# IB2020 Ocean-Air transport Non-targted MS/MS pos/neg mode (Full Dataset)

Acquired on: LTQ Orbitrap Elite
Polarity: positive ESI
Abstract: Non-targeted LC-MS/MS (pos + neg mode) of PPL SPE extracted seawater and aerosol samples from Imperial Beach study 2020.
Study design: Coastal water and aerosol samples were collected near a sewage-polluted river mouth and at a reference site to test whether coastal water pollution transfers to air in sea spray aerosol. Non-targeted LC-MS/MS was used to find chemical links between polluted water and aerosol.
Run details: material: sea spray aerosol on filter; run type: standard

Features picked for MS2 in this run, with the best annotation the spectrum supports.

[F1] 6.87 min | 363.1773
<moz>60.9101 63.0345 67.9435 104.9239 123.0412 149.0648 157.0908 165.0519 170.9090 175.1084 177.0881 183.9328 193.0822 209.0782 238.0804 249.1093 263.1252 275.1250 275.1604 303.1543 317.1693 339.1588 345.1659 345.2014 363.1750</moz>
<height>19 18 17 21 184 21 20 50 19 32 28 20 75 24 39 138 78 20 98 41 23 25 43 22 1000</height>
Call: C18H28NaO6+; most likely C18H28O6 as [M+Na]+. No structure assigned. Estimated probability 0.92.

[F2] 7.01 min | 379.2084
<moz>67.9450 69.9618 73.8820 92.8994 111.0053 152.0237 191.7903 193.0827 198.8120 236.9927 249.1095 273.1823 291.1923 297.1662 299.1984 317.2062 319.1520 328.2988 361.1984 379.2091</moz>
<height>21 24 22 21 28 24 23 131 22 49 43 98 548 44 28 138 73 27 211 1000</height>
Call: C19H32NaO6+; most likely C19H32O6 as [M+Na]+. No structure assigned. Estimated probability 0.93.
Candidates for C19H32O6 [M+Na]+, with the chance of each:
- CC1CCCC2(C)OC2CCOC(=O)CC(O)C(C)C(=O)C(C)C1O (14%)
- CC1CCCC2OC2CCOC(=O)CC(O)C(C)(C)C(=O)C(C)C1O (9%)
- Octalactin A, CC(C)C(O)CC1OC1(C)C(=O)C(C)C1CCC(C)C(O)CC(=O)O1 (8%)
- CCC1OC(=O)CC(O)C(C)C(O)C(C)CC(C)C(=O)C=CC1(C)O (in silico) (3%)
- something else (66%)

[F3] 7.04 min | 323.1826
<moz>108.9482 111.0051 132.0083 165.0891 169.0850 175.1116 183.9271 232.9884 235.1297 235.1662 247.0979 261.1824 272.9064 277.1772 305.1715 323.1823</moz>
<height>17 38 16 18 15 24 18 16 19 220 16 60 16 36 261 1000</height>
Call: C16H28NaO5+; most likely C16H28O5 as [M+Na]+. No structure assigned. Estimated probability 0.93.

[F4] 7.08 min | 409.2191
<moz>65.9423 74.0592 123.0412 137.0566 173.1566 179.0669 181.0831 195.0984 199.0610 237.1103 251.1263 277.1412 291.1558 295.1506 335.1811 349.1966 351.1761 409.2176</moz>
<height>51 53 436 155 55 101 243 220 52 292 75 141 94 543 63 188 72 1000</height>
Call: Fragment formulas: 349.1966 C18H30NaO5+, 295.1506 C14H24NaO5+, 237.1103 C13H17O4+, 195.0984 C9H16NaO3+, 181.0831 C8H14NaO3+, 123.0412 C5H8NaO2+. C20H34NaO7+; most likely C20H34O7 as [M+Na]+. No structure assigned. Estimated probability 0.92.

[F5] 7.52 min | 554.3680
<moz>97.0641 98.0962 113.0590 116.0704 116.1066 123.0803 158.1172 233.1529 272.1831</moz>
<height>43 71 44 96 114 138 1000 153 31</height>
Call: Fragment formulas: 233.1529 C15H21O2+, 158.1172 C8H16NO2+, 123.0803 C8H11O+, 116.1066 C6H14NO+, 116.0704 C5H10NO2+, 98.0962 C6H12N+. Composition C30H52NO8+; not identified further. Estimated probability 0.98.
